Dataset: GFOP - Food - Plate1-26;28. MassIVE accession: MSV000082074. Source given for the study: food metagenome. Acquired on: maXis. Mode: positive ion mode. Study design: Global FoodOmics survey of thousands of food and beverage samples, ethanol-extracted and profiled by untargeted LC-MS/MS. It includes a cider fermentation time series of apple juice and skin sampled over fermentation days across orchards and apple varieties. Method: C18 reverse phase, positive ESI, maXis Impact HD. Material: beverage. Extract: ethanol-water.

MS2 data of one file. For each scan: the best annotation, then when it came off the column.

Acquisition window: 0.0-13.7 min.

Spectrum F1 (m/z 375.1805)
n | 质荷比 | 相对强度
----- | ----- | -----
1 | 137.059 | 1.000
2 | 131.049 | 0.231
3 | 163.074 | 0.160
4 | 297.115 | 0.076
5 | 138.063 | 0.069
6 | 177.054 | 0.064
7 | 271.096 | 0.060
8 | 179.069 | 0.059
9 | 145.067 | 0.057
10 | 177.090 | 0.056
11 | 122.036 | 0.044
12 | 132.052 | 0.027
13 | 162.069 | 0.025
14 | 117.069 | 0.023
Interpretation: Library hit: Hexahydrocurcumin; C21H26O6; [M+H]+; C(CC(O)CC(=O)CCc1ccc(O)c(OC)c1)c1ccc(O)c(OC)c1. It comes off at 4.8 min.
Fragment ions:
  117.069 C9H9+
  131.049 C9H7O+
  137.059 C8H9O2+ from *Cc1ccc(O)c(OC)c1
  163.074 C10H11O2+
  177.090 C11H13O2+ (C10H14O4 lost)
  179.069 C10H11O3+ (C11H16O3 lost)

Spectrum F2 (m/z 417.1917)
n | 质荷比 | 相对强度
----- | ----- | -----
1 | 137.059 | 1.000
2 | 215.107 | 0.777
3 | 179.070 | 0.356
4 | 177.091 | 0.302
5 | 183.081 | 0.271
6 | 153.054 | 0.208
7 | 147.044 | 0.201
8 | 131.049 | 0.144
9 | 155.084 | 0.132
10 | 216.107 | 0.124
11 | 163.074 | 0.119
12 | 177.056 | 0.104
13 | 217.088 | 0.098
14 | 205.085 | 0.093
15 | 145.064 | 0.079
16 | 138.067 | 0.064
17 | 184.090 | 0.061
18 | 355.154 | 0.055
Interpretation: Ion formula C23H29O7+; adduct and structure open. It comes off at 4.9 min.
Fragment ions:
  131.049 C9H7O+
  137.059 C8H9O2+
  145.064 C10H9O+
  147.044 C9H7O2+
  153.054 C8H9O3+
  163.074 C10H11O2+
  177.091 C11H13O2+
  179.070 C10H11O3+
  205.085 C12H13O3+
  215.107 C14H15O2+
  355.154 C21H23O5+ (C2H6O2 lost)

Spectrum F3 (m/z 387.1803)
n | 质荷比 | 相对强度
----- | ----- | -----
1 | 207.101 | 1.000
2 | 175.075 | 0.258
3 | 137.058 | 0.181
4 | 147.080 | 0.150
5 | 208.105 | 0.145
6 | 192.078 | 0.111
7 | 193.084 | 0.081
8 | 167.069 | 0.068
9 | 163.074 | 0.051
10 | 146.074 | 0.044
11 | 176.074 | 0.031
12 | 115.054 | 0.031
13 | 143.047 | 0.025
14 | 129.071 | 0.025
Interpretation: Ion formula C22H27O6+; adduct and structure open. This ion alone may not settle the call. It comes off at 4.8 min.
Fragment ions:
  137.058 C8H9O2+
  147.080 C10H11O+
  163.074 C10H11O2+
  167.069 C9H11O3+
  175.075 C11H11O2+
  192.078 C11H12O3+•
  207.101 C12H15O3+ (C10H12O3 lost)

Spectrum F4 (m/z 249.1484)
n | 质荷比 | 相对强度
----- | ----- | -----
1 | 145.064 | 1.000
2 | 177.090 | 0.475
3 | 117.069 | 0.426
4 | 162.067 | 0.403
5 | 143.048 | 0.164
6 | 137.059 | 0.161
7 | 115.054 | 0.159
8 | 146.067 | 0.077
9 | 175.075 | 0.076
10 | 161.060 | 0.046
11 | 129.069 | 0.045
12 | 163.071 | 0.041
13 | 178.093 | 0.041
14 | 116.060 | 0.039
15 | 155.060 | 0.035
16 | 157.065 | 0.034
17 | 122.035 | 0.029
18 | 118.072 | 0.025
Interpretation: Ion formula C15H21O3+; adduct and structure open. It comes off at 4.8 min.
Fragment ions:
  115.054 C9H7+ (C6H14O3 lost)
  117.069 C9H9+ (C6H12O3 lost)
  129.069 C10H9+ (C5H12O3 lost)
  137.059 C8H9O2+ (C7H12O lost)
  145.064 C10H9O+ (C5H12O2 lost)
  162.067 C10H10O2+•
  175.075 C11H11O2+ (C4H10O lost)
  177.090 C11H13O2+ (C4H8O lost)

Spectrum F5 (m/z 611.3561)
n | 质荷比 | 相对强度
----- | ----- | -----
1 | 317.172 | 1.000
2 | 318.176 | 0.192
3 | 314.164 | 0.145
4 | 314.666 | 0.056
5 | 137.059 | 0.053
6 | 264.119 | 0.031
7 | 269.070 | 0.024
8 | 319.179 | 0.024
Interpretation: Ion formula C34H52NaO8+; adduct and structure open. Class: Phenols. It comes off at 5.7 min.
Fragment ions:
  137.059 C8H9O2+

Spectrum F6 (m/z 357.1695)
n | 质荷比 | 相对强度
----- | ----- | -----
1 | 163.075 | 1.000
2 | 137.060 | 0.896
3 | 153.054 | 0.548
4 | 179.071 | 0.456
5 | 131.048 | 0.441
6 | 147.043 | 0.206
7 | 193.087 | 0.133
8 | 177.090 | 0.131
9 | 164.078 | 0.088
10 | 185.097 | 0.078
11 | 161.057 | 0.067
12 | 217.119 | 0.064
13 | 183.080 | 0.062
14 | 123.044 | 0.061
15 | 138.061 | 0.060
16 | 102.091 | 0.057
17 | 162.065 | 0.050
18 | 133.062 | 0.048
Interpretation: Ion formula C21H25O5+; adduct and structure open. It comes off at 5.6 min.
Fragment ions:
  123.044 C7H7O2+
  137.060 C8H9O2+
  147.043 C9H7O2+
  153.054 C8H9O3+
  163.075 C10H11O2+ (C11H14O3 lost)
  177.090 C11H13O2+ (C10H12O3 lost)
  179.071 C10H11O3+ (C11H14O2 lost)
  183.080 C13H11O+ (C8H14O4 lost)
  185.097 C13H13O+ (C8H12O4 lost)

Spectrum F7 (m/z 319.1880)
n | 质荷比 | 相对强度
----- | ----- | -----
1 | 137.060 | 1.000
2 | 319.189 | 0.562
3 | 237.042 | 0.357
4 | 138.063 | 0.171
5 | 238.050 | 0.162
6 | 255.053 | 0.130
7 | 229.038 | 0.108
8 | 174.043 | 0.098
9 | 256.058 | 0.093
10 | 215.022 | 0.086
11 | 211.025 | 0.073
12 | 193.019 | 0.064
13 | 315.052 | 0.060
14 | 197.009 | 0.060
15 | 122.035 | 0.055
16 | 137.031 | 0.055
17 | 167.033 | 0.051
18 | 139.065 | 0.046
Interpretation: C17H28NaO4+; most likely C17H28O4 as [M+Na]+. No structure assigned. This ion alone may not settle the call. It comes off at 5.6 min.
Fragment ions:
  137.060 C8H9O2+ (C9H19NaO2 lost)
  319.189 C17H28NaO4+ (precursor)

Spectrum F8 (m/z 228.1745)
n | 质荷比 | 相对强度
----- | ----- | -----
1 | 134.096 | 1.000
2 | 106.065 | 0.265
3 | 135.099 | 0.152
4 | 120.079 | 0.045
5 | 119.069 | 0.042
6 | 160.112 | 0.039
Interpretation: Ion formula C16H22N+; adduct and structure open. It comes off at 5.8 min.
Fragment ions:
  106.065 C7H8N+ (C9H14 lost)
  134.096 C9H12N+ (C7H10 lost)

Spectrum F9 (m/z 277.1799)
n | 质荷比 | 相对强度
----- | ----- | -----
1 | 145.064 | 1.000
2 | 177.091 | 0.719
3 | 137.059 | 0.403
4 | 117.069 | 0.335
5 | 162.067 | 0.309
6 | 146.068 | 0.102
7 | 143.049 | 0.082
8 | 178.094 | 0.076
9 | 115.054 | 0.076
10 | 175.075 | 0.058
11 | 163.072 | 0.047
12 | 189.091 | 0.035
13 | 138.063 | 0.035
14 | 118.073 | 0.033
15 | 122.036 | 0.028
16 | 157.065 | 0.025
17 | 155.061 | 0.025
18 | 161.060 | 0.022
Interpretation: [M+H-H2O]+, C17H26O4, C(CC)CCC(O)CC(=O)CCc1ccc(O)c(OC)c1, 6-Gingerol [level 2]. (Benzenoids / Phenols). It comes off at 5.7 min.
Fragment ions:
  115.054 C9H7+ (C8H18O3 lost)
  117.069 C9H9+ (C8H16O3 lost)
  137.059 C8H9O2+ (C9H16O lost)
  143.049 C10H7O+ (C7H18O2 lost)
  145.064 C10H9O+ (C7H16O2 lost)
  161.060 C10H9O2+ (C7H16O lost)
  162.067 C10H10O2+•
  175.075 C11H11O2+ (C6H14O lost)
  177.091 C11H13O2+ (C6H12O lost)
  189.091 C12H13O2+ (C5H12O lost)

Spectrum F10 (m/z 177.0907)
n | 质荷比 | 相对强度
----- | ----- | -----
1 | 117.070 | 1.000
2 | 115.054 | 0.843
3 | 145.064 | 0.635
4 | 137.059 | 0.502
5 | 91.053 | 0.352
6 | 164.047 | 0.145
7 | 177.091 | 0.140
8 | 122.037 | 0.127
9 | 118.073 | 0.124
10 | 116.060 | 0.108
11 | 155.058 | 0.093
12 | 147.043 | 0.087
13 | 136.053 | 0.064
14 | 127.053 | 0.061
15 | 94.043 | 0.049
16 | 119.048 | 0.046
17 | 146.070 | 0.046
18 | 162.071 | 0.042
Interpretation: Ion formula C11H13O2+; adduct and structure open. It comes off at 4.8 min.
Fragment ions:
  91.053 C7H7+ (C4H6O2 lost)
  115.054 C9H7+ (C2H6O2 lost)
  117.070 C9H9+ (C2H4O2 lost)
  119.048 C8H7O+ (C3H6O lost)
  122.037 C7H6O2+•
  137.059 C8H9O2+ (C3H4 lost)
  145.064 C10H9O+ (CH4O lost)
  147.043 C9H7O2+ (C2H6 lost)
  177.091 C11H13O2+ (precursor)
Ranked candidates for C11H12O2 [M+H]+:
  11% 4-buta-1,3-dienyl-2-methoxyphenol, C=CC=Cc1ccc(O)c(OC)c1
  89% other

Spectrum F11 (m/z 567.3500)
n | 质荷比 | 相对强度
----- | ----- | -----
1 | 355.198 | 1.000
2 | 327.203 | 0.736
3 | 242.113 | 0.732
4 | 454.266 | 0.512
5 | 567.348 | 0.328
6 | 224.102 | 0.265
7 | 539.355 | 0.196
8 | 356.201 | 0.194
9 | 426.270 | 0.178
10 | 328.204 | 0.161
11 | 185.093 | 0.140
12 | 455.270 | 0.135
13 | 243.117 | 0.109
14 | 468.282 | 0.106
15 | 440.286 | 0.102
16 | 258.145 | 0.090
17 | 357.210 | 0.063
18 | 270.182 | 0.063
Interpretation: C27H47N6O7+; most likely C27H46N6O7 as [M+H]+. No structure assigned. Class: Carboxylic acids and derivatives. It comes off at 4.7 min.
Fragment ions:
  224.102 C10H14N3O3+
  242.113 C10H16N3O4+
  258.145 C11H20N3O4+
  355.198 C16H27N4O5+
  426.270 C20H36N5O5+ (C7H11NO2 lost)
  440.286 C21H38N5O5+ (C6H9NO2 lost)
  454.266 C21H36N5O6+ (C6H11NO lost)
  539.355 C26H47N6O6+ (CO lost)
  567.348 C27H47N6O7+ (precursor)
Ranked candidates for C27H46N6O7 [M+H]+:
  9% Cyclo(glycylleucylvalylleucylprolylseryl), CC(C)CC1N=C(O)C(C(C)C)N=C(O)C(CC(C)C)N=C(O)CN=C(O)C(CO)N=C(O)C2CCCN2C1=O
  6% CCC(C)C1NC(=O)CNC(=O)C(CO)NC(=O)C2CCCN2C(=O)C(C(C)CC)NC(=O)C(C(C)C)NC1=O (in silico)
  85% other

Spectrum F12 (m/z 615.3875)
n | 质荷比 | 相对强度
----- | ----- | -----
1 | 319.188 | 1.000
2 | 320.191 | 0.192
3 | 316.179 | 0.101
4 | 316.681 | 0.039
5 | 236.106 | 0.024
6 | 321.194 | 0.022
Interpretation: C34H56NaO8+; most likely C17H28O4 as [2M+Na]+. No structure assigned. This ion alone may not settle the call. It comes off at 5.6 min.
Fragment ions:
  319.188 C17H28NaO4+

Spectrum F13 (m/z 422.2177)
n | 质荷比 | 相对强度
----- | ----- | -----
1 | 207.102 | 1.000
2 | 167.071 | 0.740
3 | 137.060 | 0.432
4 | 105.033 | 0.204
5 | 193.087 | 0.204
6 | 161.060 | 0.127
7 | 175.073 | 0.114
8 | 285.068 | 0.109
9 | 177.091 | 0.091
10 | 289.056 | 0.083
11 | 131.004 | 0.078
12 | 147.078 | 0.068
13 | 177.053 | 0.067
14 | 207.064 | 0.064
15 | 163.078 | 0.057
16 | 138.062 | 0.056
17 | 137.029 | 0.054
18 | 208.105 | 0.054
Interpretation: Ion formula C22H32NO7+; adduct and structure open. Class: Diarylheptanoids. It comes off at 4.8 min.
Fragment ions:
  105.033 C7H5O+
  137.060 C8H9O2+
  161.060 C10H9O2+
  167.071 C9H11O3+
  177.053 C10H9O3+
  177.091 C11H13O2+
  193.087 C14H11N+•
  207.064 C11H11O4+
  207.102 C12H15O3+

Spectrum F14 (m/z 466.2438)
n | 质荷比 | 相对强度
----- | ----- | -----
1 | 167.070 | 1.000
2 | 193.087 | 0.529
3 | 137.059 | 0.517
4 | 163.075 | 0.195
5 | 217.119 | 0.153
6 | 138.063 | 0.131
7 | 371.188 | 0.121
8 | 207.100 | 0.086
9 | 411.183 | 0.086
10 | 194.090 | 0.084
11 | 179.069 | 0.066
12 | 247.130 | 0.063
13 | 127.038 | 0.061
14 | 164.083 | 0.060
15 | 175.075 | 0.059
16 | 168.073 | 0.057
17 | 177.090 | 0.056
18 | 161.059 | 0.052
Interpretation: C24H36NO8+; most likely C24H32O8 as [M+NH4]+. No structure assigned. It comes off at 5.3 min.
Fragment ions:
  127.038 C6H7O3+
  137.059 C8H9O2+
  161.059 C10H9O2+
  163.075 C10H11O2+
  167.070 C9H11O3+
  175.075 C11H11O2+
  177.090 C11H13O2+
  179.069 C10H11O3+
  207.100 C12H15O3+
Ranked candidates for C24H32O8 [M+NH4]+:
  7% COc1cc(CCC(CC(O)CCc2cc(OC)c(O)c(OC)c2)OC(C)=O)ccc1O (in silico)
  3% COc1cc(CCC(O)CC(CCc2cc(OC)c(O)c(OC)c2)OC(C)=O)ccc1O (in silico)
  90% other

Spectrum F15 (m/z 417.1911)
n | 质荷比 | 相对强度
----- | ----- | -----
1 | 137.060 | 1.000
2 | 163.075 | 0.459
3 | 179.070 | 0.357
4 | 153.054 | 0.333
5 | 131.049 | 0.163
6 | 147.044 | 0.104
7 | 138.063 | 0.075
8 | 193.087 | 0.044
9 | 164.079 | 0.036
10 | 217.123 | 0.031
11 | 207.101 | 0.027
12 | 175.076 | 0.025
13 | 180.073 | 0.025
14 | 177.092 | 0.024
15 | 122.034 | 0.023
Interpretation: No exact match. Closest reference: Hexahydrocurcumin, COc1cc(CCC(=O)CC(O)CCc2ccc(O)c(OC)c2)ccc1O ([M+H]+ 375.1802), shifted by +42.0106 (+C2H2O). (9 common, 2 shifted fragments) So [M+H]+ of C23H28O7. The scaffold is a hypothesis. It comes off at 5.5 min.
Fragment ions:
  131.049 C9H7O+
  137.060 C8H9O2+
  163.075 C10H11O2+
  177.092 C11H13O2+
  179.070 C10H11O3+
  207.101 C12H15O3+

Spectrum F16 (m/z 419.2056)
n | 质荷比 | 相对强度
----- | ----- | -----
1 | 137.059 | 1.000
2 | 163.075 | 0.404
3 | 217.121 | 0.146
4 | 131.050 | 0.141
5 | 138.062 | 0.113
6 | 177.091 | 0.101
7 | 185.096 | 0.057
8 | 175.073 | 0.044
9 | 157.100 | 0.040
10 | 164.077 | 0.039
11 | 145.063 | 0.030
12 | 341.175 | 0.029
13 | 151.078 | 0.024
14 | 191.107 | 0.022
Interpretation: C23H31O7+; most likely C23H30O7 as [M+H]+. No structure assigned. Class: Diarylheptanoids. It comes off at 5.3 min.
Fragment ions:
  137.059 C8H9O2+
  163.075 C10H11O2+
  177.091 C11H13O2+
  185.096 C13H13O+
  217.121 C14H17O2+
Ranked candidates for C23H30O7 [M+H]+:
  48% COc1cc(CCC(O)CC(CCc2ccc(O)c(OC)c2)OC(C)=O)ccc1O
  52% other

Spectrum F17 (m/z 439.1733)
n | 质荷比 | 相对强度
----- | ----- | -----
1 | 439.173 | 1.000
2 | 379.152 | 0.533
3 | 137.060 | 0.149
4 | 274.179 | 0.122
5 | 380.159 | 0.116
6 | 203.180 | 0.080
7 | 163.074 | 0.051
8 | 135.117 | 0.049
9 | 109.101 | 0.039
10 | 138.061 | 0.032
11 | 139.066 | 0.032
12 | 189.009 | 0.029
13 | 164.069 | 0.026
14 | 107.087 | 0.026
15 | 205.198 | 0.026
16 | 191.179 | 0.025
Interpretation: Ion formula C23H28NaO7+; adduct and structure open. It comes off at 5.6 min.
Fragment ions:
  109.101 C8H13+
  135.117 C10H15+
  137.060 C8H9O2+
  163.074 C8H12NaO2+
  191.179 C14H23+
  379.152 C21H24NaO5+ (C2H4O2 lost)
  439.173 C23H28NaO7+ (precursor)

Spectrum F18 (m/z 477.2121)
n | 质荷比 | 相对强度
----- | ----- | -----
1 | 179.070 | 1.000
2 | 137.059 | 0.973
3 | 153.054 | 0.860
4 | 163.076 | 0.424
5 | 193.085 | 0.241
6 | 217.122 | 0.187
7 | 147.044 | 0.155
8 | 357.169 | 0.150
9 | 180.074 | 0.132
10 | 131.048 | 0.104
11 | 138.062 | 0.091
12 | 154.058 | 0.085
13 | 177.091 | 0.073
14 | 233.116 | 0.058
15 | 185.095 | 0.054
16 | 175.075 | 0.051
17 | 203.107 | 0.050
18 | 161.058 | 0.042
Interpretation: C25H33O9+; most likely C25H32O9 as [M+H]+. No structure assigned. Class: Diarylheptanoids. It comes off at 5.5 min.
Fragment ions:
  131.048 C9H7O+
  137.059 C8H9O2+
  147.044 C9H7O2+
  153.054 C8H9O3+
  161.058 C10H9O2+
  163.076 C10H11O2+
  175.075 C11H11O2+
  177.091 C11H13O2+
  179.070 C10H11O3+
  185.095 C13H13O+
  193.085 C11H13O3+
  217.122 C14H17O2+
  233.116 C14H17O3+
  357.169 C21H25O5+ (C4H8O4 lost)
Ranked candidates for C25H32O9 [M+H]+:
  46% COc1cc(CCC(CC(CCc2cc(O)c(O)c(OC)c2)OC(C)=O)OC(C)=O)ccc1O
  54% other

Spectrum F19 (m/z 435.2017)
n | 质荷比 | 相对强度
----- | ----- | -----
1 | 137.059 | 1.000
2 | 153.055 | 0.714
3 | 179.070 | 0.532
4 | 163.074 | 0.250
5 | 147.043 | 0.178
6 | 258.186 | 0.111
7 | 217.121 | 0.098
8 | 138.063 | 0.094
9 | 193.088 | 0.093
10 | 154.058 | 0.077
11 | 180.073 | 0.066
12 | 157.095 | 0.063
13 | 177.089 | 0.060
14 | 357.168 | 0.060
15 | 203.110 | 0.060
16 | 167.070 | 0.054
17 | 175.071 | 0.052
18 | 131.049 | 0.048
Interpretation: C23H31O8+; most likely C23H30O8 as [M+H]+. No structure assigned. Class: Diarylheptanoids. It comes off at 5.0 min.
Fragment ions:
  131.049 C9H7O+
  137.059 C8H9O2+
  153.055 C8H9O3+
  167.070 C9H11O3+
  179.070 C10H11O3+
  217.121 C14H17O2+
  357.168 C21H25O5+ (C2H6O3 lost)

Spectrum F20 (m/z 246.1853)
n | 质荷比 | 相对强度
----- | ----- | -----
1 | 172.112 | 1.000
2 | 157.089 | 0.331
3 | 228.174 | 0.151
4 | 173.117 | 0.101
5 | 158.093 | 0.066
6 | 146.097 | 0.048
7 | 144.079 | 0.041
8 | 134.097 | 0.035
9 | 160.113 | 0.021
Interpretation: Ion formula C16H24NO+; adduct and structure open. It comes off at 5.1 min.
Fragment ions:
  157.089 C11H11N+•
  172.112 C12H14N+ (C4H10O lost)
  228.174 C16H22N+ (H2O lost)

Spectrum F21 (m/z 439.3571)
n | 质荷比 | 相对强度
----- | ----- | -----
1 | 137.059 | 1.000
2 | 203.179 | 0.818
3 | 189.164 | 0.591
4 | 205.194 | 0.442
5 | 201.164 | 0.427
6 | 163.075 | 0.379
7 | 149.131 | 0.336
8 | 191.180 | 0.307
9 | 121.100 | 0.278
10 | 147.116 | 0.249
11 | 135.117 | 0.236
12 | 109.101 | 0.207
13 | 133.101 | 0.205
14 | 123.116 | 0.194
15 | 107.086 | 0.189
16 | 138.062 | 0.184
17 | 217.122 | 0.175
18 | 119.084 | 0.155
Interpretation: Ion formula C30H47O2+; adduct and structure open. It comes off at 5.4 min.
Fragment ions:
  107.086 C8H11+
  109.101 C8H13+
  119.084 C9H11+
  121.100 C9H13+
  123.116 C9H15+
  133.101 C10H13+
  135.117 C10H15+
  137.059 C8H9O2+
  147.116 C11H15+
  163.075 C10H11O2+
  189.164 C14H21+
  191.180 C14H23+
  201.164 C15H21+
  203.179 C15H23+
  205.194 C15H25+
  217.122 C14H17O2+
Ranked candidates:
  17% Oleanolic acid, CC1(C)CCC2(C(=O)O)CCC3(C)C(=CCC4C5(C)CCC(O)C(C)(C)C5CCC43C)C2C1 as [M+H-H2O]+
  5% Betulinic Acid, C=C(C)C1CCC2(C(=O)O)CCC3(C)C(CCC4C5(C)CCC(O)C(C)(C)C5CCC43C)C12 as [M+H-H2O]+
  5% Ursolic acid, CC1CCC2(C(=O)O)CCC3(C)C(=CCC4C5(C)CCC(O)C(C)(C)C5CCC43C)C2C1C as [M+H-H2O]+
  3% CC1(C)CCC2(C(=O)O)CCC3(C)C(=CCC4C5(C)CC=CC(C)(C)C5CCC43C)C2C1 as [M+H]+
  70% other

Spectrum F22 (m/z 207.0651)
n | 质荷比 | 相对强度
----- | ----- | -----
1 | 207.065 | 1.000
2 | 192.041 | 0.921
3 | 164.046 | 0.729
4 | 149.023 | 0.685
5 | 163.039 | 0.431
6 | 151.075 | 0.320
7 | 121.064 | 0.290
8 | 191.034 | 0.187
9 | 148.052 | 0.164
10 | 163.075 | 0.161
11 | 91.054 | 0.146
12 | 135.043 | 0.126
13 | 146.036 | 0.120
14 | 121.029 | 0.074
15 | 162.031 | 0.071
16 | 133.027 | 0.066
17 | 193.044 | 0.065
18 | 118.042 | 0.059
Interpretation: [M+H]+, C11H10O4, O(C)c1cc(OC)cc2oc(=O)ccc12, Citropten [level 2]. It comes off at 5.1 min.
Fragment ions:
  121.029 C7H5O2+ (C4H6O2 lost)
  121.064 C8H9O+ (C3H2O3 lost)
  133.027 C8H5O2+ (C3H6O2 lost)
  146.036 C9H6O2+•
  148.052 C9H8O2+•
  149.023 C8H5O3+ (C3H6O lost)
  151.075 C9H11O2+ (C2O2 lost)
  163.039 C9H7O3+ (C2H4O lost)
  163.075 C10H11O2+ (CO2 lost)
  164.046 C9H8O3+•
  192.041 C10H8O4+•
  207.065 C11H11O4+ (precursor)

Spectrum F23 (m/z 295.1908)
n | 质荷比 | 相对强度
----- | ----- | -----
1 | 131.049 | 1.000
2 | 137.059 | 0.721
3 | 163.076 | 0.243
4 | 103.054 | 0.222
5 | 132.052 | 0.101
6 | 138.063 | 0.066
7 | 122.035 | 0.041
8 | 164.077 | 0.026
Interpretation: C17H27O4+; most likely C17H26O4 as [M+H]+. No structure assigned. It comes off at 5.7 min.
Fragment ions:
  103.054 C8H7+ (C9H20O4 lost)
  131.049 C9H7O+ (C8H20O3 lost)
  137.059 C8H9O2+ (C9H18O2 lost)
  163.076 C10H11O2+ (C7H16O2 lost)
Ranked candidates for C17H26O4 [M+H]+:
  19% 3-hydroxy-1-(4-hydroxy-3-methoxyphenyl)decan-5-one, CCCCCC(=O)CC(O)CCc1ccc(O)c(OC)c1 (in silico)
  81% other

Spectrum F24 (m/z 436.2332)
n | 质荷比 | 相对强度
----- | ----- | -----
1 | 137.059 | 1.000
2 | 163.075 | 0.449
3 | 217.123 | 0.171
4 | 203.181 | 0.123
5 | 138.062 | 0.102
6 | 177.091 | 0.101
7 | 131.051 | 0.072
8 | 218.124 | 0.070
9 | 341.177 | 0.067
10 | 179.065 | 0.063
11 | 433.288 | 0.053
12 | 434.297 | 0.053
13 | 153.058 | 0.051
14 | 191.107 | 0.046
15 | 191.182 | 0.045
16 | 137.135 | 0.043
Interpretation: C23H34NO7+; most likely C23H30O7 as [M+NH4]+. No structure assigned. Class: Diarylheptanoids. It comes off at 5.3 min.
Fragment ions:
  137.059 C8H9O2+
  163.075 C10H11O2+
  177.091 C11H13O2+
  191.107 C12H15O2+
Ranked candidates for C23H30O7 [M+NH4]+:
  44% COc1cc(CCC(O)CC(CCc2ccc(O)c(OC)c2)OC(C)=O)ccc1O
  56% other
